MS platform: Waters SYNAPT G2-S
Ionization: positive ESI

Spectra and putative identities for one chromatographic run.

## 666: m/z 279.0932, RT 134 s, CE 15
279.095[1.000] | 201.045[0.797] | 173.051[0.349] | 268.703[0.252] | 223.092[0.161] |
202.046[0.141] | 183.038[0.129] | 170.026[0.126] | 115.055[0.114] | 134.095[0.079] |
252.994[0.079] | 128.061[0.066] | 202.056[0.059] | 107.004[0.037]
Best structure, with high confidence: Triphenylphosphine oxide, O=P(c1ccccc1)(c1ccccc1)c1ccccc1 (C18H15OP, [M+H]+). Class: Benzene and substituted derivatives. (p = 0.94).
Structure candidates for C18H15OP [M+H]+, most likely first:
  Triphenylphosphine oxide, O=P(c1ccccc1)(c1ccccc1)c1ccccc1: 94%
  something else: 6%

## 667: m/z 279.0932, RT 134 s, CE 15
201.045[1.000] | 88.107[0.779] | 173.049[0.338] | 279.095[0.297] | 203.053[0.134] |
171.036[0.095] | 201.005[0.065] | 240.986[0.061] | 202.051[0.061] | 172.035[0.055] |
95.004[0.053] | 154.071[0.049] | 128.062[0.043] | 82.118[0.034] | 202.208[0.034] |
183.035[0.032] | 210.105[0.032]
Best structure, with high confidence: Triphenylphosphine oxide, O=P(c1ccccc1)(c1ccccc1)c1ccccc1 (C18H15OP, [M+H]+). Class: Benzene and substituted derivatives. (p = 0.95).
Structure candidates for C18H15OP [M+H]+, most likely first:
  Triphenylphosphine oxide, O=P(c1ccccc1)(c1ccccc1)c1ccccc1: 95%
  something else: 5%

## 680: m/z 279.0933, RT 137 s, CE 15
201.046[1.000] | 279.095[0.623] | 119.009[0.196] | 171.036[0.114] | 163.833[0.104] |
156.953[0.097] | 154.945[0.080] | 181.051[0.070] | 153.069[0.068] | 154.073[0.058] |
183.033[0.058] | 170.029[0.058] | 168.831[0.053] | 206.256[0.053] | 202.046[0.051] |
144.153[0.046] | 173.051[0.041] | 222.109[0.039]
Best structure, with high confidence: Triphenylphosphine oxide, O=P(c1ccccc1)(c1ccccc1)c1ccccc1 (C18H15OP, [M+H]+). Class: Benzene and substituted derivatives. (p = 0.95).
Structure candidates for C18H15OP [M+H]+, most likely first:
  Triphenylphosphine oxide, O=P(c1ccccc1)(c1ccccc1)c1ccccc1: 95%
  something else: 5%

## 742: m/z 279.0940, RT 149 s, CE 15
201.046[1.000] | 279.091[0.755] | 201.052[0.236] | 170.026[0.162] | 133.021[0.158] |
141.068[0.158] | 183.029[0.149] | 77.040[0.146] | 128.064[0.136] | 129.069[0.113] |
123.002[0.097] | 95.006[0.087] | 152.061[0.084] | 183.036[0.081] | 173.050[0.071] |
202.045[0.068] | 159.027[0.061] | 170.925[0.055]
Best structure, with high confidence: Triphenylphosphine oxide, O=P(c1ccccc1)(c1ccccc1)c1ccccc1 (C18H15OP, [M+H]+). Class: Benzene and substituted derivatives. (p = 0.95).
Structure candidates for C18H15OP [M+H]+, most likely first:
  Triphenylphosphine oxide, O=P(c1ccccc1)(c1ccccc1)c1ccccc1: 95%
  something else: 5%

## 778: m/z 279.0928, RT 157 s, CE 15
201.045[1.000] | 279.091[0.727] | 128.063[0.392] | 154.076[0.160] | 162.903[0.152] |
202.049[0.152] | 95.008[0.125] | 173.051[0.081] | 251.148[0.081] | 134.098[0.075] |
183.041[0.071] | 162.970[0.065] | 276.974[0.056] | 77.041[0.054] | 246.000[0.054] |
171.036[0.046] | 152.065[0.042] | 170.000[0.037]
Best structure, with high confidence: Triphenylphosphine oxide, O=P(c1ccccc1)(c1ccccc1)c1ccccc1 (C18H15OP, [M+H]+). Class: Benzene and substituted derivatives. (p = 0.95).
Structure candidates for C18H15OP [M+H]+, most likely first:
  Triphenylphosphine oxide, O=P(c1ccccc1)(c1ccccc1)c1ccccc1: 95%
  something else: 5%

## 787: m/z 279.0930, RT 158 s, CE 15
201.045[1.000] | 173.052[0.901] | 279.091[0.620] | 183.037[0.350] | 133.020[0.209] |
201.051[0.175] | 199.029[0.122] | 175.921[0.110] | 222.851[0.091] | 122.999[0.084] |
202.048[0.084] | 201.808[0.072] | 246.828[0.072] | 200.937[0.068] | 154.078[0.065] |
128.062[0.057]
Best structure, with high confidence: Triphenylphosphine oxide, O=P(c1ccccc1)(c1ccccc1)c1ccccc1 (C18H15OP, [M+H]+). Class: Benzene and substituted derivatives. (p = 0.95).
Structure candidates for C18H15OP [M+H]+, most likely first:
  Triphenylphosphine oxide, O=P(c1ccccc1)(c1ccccc1)c1ccccc1: 95%
  something else: 5%

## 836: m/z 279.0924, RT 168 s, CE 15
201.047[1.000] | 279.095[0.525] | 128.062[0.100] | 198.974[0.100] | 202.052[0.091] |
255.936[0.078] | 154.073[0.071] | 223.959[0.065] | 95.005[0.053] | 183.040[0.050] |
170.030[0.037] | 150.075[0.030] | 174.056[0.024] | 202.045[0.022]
Ion C18H16OP+, likely [M+H]+ of C18H15OP; structure open. Class: Benzene and substituted derivatives. (p = 0.95).
Structure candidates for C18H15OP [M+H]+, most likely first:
  Triphenylphosphine oxide, O=P(c1ccccc1)(c1ccccc1)c1ccccc1: 10%
  something else: 90%

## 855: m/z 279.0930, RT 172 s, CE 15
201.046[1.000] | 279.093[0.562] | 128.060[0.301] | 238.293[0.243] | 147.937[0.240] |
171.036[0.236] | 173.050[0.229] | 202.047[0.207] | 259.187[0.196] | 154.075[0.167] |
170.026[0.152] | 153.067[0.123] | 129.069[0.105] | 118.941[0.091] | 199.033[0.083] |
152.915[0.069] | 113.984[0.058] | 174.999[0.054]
Best structure, with high confidence: Triphenylphosphine oxide, O=P(c1ccccc1)(c1ccccc1)c1ccccc1 (C18H15OP, [M+H]+). Class: Benzene and substituted derivatives. (p = 0.95).
Structure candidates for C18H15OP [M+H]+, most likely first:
  Triphenylphosphine oxide, O=P(c1ccccc1)(c1ccccc1)c1ccccc1: 95%
  something else: 5%

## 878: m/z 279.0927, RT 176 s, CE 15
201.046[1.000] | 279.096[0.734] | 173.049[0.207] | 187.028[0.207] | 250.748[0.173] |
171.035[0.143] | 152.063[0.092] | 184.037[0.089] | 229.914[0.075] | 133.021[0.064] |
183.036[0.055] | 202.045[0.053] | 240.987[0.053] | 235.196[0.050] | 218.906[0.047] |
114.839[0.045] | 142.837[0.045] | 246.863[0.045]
Assigned ions: 201.046 C12H10OP+, 187.028 C11H8OP+. Best structure, with high confidence: Triphenylphosphine oxide, O=P(c1ccccc1)(c1ccccc1)c1ccccc1 (C18H15OP, [M+H]+). Class: Benzene and substituted derivatives. (p = 0.95).
Structure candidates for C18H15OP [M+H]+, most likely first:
  Triphenylphosphine oxide, O=P(c1ccccc1)(c1ccccc1)c1ccccc1: 95%
  something else: 5%

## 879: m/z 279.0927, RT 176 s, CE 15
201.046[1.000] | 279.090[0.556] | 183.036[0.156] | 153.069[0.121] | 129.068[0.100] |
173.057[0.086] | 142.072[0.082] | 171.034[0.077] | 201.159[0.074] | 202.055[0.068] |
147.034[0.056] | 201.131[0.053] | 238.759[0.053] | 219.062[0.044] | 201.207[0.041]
Best structure, with high confidence: Triphenylphosphine oxide, O=P(c1ccccc1)(c1ccccc1)c1ccccc1 (C18H15OP, [M+H]+). Class: Benzene and substituted derivatives. (p = 0.95).
Structure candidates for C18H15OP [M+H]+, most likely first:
  Triphenylphosphine oxide, O=P(c1ccccc1)(c1ccccc1)c1ccccc1: 95%
  something else: 5%

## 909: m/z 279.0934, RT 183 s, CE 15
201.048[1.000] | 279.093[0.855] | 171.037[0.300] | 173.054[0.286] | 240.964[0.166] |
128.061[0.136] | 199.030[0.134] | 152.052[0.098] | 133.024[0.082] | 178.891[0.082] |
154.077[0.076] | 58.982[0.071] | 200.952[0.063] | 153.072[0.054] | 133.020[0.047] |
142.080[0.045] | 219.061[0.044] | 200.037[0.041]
Best structure, with high confidence: Triphenylphosphine oxide, O=P(c1ccccc1)(c1ccccc1)c1ccccc1 (C18H15OP, [M+H]+). Class: Benzene and substituted derivatives. (p = 0.95).
Structure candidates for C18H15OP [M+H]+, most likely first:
  Triphenylphosphine oxide, O=P(c1ccccc1)(c1ccccc1)c1ccccc1: 95%
  something else: 5%

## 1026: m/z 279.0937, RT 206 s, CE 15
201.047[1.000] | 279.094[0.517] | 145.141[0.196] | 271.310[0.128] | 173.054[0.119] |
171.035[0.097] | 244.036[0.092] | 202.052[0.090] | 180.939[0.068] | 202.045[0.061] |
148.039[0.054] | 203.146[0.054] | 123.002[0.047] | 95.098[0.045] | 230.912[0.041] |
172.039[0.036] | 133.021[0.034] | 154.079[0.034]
Best structure, with high confidence: Triphenylphosphine oxide, O=P(c1ccccc1)(c1ccccc1)c1ccccc1 (C18H15OP, [M+H]+). Class: Benzene and substituted derivatives. (p = 0.95).
Structure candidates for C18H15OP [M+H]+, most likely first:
  Triphenylphosphine oxide, O=P(c1ccccc1)(c1ccccc1)c1ccccc1: 95%
  something else: 5%

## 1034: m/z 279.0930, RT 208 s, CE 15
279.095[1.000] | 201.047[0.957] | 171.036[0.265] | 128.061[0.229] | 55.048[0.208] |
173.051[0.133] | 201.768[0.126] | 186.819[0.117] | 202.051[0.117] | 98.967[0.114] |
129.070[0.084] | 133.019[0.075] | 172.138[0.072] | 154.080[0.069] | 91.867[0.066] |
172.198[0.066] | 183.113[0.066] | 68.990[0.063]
Best structure, with high confidence: Triphenylphosphine oxide, O=P(c1ccccc1)(c1ccccc1)c1ccccc1 (C18H15OP, [M+H]+). Class: Benzene and substituted derivatives. (p = 0.95).
Structure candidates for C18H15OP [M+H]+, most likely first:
  Triphenylphosphine oxide, O=P(c1ccccc1)(c1ccccc1)c1ccccc1: 95%
  something else: 5%

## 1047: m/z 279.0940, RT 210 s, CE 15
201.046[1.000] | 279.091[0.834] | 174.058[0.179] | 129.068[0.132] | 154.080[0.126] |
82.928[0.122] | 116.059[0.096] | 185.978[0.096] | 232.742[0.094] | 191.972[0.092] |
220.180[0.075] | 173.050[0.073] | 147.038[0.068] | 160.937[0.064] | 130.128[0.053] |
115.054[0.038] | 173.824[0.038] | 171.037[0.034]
Best structure, with high confidence: Triphenylphosphine oxide, O=P(c1ccccc1)(c1ccccc1)c1ccccc1 (C18H15OP, [M+H]+). Class: Benzene and substituted derivatives. (p = 0.90).
Structure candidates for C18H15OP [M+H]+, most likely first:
  Triphenylphosphine oxide, O=P(c1ccccc1)(c1ccccc1)c1ccccc1: 90%
  something else: 10%

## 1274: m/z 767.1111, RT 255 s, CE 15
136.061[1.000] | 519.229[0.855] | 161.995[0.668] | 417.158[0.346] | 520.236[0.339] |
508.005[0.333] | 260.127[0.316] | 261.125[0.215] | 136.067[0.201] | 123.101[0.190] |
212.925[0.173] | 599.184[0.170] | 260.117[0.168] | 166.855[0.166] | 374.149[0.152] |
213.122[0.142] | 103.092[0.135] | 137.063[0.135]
Unknown.

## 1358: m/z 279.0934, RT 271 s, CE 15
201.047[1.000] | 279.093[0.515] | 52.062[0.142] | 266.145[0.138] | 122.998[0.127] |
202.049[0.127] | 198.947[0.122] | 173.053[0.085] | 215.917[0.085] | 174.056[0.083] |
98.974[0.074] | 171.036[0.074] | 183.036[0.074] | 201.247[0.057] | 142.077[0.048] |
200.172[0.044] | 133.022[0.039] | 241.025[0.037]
Best structure, with high confidence: Triphenylphosphine oxide, O=P(c1ccccc1)(c1ccccc1)c1ccccc1 (C18H15OP, [M+H]+). Class: Benzene and substituted derivatives. (p = 0.95).
Structure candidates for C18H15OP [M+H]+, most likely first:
  Triphenylphosphine oxide, O=P(c1ccccc1)(c1ccccc1)c1ccccc1: 95%
  something else: 5%

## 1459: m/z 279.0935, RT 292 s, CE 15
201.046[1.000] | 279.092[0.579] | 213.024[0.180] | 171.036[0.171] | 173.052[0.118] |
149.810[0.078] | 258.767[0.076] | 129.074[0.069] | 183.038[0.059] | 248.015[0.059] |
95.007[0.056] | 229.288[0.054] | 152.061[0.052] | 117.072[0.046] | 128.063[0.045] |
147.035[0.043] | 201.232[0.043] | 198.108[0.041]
Best structure, with high confidence: Triphenylphosphine oxide, O=P(c1ccccc1)(c1ccccc1)c1ccccc1 (C18H15OP, [M+H]+). Class: Benzene and substituted derivatives. (p = 0.95).
Structure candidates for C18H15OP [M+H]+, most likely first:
  Triphenylphosphine oxide, O=P(c1ccccc1)(c1ccccc1)c1ccccc1: 95%
  something else: 5%

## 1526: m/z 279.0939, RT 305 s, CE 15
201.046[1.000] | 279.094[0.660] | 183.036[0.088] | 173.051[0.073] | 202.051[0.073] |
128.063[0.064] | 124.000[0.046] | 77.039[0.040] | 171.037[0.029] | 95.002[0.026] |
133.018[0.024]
[M+H]+ of Triphenylphosphine oxide (C18H15OP); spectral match. O=P(c1ccccc1)(c1ccccc1)c1ccccc1. Class: Benzenoids / Benzene and substituted derivatives.

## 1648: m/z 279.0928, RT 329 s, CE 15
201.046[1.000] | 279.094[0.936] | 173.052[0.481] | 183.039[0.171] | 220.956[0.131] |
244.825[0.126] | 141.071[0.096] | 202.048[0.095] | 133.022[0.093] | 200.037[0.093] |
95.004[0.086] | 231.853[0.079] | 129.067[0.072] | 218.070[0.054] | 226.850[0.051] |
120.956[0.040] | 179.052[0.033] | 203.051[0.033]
Best structure, with high confidence: Triphenylphosphine oxide, O=P(c1ccccc1)(c1ccccc1)c1ccccc1 (C18H15OP, [M+H]+). Class: Benzene and substituted derivatives. (p = 0.95).
Structure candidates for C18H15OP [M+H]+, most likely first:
  Triphenylphosphine oxide, O=P(c1ccccc1)(c1ccccc1)c1ccccc1: 95%
  something else: 5%

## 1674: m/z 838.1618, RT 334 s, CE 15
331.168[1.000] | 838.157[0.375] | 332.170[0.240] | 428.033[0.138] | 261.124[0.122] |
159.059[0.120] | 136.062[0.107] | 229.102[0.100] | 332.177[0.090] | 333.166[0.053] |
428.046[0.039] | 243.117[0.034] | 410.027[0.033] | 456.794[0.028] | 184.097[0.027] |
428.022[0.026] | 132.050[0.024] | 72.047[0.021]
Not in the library, but it fragments like 2,3-butenoyl CoA (CC=CC(=O)SCCNC(=O)CCNC(=O)C(O)C(C)(C)COP(=O)(O)OP(=O)(O)OCC1OC(n2cnc3c(N)ncnc32)C(O)C1OP(=O)(O)O) offset by +2.0157 = +H2. Formula C25H42N7O17P3S, [M+H]+. Likely change: two more hydrogens (a reduced form). The formula is firmer than the structure.

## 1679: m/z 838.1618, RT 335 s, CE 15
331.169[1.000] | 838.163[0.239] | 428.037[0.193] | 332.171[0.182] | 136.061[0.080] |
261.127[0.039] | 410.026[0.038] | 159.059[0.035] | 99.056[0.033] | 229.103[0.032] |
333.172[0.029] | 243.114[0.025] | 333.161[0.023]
Ion formula C25H43N7O17P3S+; adduct and structure open. Class: Fatty Acyls. (p = 0.95)

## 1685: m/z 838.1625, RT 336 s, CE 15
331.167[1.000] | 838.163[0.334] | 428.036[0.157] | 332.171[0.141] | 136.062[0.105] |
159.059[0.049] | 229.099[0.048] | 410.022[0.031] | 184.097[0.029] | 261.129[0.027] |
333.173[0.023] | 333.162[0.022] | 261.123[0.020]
Ion formula C25H43N7O17P3S+; adduct and structure open. Class: Fatty Acyls. (p = 0.95)

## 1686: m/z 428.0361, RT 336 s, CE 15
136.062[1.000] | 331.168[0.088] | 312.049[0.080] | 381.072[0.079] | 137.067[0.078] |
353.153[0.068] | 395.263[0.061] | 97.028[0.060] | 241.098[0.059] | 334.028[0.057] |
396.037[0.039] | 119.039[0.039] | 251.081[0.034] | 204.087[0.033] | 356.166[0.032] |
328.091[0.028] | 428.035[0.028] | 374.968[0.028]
Ion formula C10H16N5O10P2+; adduct and structure open. (p = 0.97)

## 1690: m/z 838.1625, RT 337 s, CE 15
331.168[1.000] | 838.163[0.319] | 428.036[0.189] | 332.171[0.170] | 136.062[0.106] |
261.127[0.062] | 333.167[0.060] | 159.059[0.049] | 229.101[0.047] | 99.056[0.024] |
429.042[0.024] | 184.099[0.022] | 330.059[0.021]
Ion formula C25H43N7O17P3S+; adduct and structure open. Class: Fatty Acyls. (p = 0.95)

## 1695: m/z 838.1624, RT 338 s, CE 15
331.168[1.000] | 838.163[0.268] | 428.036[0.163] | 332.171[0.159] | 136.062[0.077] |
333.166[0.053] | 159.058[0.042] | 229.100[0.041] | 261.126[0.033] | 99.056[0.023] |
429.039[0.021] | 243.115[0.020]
Ion formula C25H43N7O17P3S+; adduct and structure open. Class: Fatty Acyls. (p = 0.95)

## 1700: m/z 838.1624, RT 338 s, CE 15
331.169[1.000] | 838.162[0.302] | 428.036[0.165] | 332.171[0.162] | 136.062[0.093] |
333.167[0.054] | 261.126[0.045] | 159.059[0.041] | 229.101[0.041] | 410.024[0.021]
Ion formula C25H43N7O17P3S+; adduct and structure open. Class: Fatty Acyls. (p = 0.95)

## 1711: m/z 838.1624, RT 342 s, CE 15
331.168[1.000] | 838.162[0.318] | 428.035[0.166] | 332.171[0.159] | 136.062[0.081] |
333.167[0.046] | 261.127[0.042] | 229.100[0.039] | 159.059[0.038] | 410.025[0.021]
Ion formula C25H43N7O17P3S+; adduct and structure open. Class: Fatty Acyls. (p = 0.95)

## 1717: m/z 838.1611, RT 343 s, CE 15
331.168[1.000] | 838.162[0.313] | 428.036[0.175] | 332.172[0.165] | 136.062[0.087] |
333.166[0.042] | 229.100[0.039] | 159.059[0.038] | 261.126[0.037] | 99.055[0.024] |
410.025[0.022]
Ion formula C25H43N7O17P3S+; adduct and structure open. Class: Fatty Acyls. (p = 0.95)

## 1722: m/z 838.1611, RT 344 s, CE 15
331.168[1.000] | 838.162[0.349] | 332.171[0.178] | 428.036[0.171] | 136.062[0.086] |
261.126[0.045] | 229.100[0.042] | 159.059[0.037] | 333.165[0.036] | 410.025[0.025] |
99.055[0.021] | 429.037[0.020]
Ion formula C25H43N7O17P3S+; adduct and structure open. Class: Fatty Acyls. (p = 0.95)
